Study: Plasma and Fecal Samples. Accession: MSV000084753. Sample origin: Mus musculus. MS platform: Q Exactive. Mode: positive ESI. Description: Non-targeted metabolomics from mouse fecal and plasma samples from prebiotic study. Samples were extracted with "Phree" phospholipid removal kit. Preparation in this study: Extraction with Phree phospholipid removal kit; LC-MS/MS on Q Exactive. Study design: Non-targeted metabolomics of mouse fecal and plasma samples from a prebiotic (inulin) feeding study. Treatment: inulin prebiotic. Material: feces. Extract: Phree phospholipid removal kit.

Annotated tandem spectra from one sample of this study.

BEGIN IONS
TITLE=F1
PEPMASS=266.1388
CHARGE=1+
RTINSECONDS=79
84.081 3
86.097 11
89.043 2
97.029 3
105.070 73 C8H9+ (loss of C6H11NO4)
122.097 4 C8H12N+ (loss of C6H8O4)
129.103 4
134.097 23 C9H12N+ (loss of C5H8O4)
146.097 2
150.077 3
164.107 3 C10H14NO+ (loss of C4H6O3)
176.107 2
200.107 3
220.133 2 C13H18NO2+ (loss of CH2O2)
248.129 35 C14H18NO3+ (loss of H2O)
266.139 100 C14H20NO4+ (precursor)
END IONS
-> Level 3: related to the [M+H]+ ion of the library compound, O=C(O)C(O)C(O)C(O)C(O)CNCCc1ccccc1, with -H2O2 (-34.0055 Da). So [M+H]+ of C14H19NO4. The scaffold is a hypothesis.

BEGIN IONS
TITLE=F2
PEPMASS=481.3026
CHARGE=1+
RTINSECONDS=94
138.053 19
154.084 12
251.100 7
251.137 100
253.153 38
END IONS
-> Unassigned.

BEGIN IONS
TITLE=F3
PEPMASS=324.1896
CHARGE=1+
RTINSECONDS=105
84.045 2 C4H6NO+
84.081 2 C5H10N+
86.097 3 C5H12N+
102.092 2 C5H12NO+
108.079 3 C5H11NNa+
112.037 13 C3H7NNaO2+
116.071 6 C5H10NO2+
120.081 4 C8H10N+
129.102 2 C6H13N2O+ (loss of C8H14NNaO3)
150.053 9 C6H9NNaO2+ (loss of C8H18N2O2)
154.084 1 C6H13NNaO2+ (loss of C8H14N2O2)
164.069 2 C7H11NNaO2+ (loss of C7H16N2O2)
166.086 3 C9H12NO2+ (loss of C5H15N2NaO2)
181.097 3 C9H13N2O2+ (loss of C5H14NNaO2)
209.092 2
211.107 2 C8H16N2NaO3+ (loss of C6H11NO)
221.129 5 C12H17N2O2+ (loss of C2H10NNaO2)
227.101 1 C8H16N2NaO4+ (loss of C6H11N)
235.142 2 C11H20N2NaO2+ (loss of C3H7NO2)
237.124 2 C12H17N2O3+ (loss of C2H10NNaO)
253.153 18 C11H22N2NaO3+ (loss of C3H5NO)
324.190 100 C14H27N3NaO4+ (precursor)
END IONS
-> Ion C14H27N3NaO4+, likely [M+Na]+ of C14H27N3O4; structure open. Confidence 0.97.
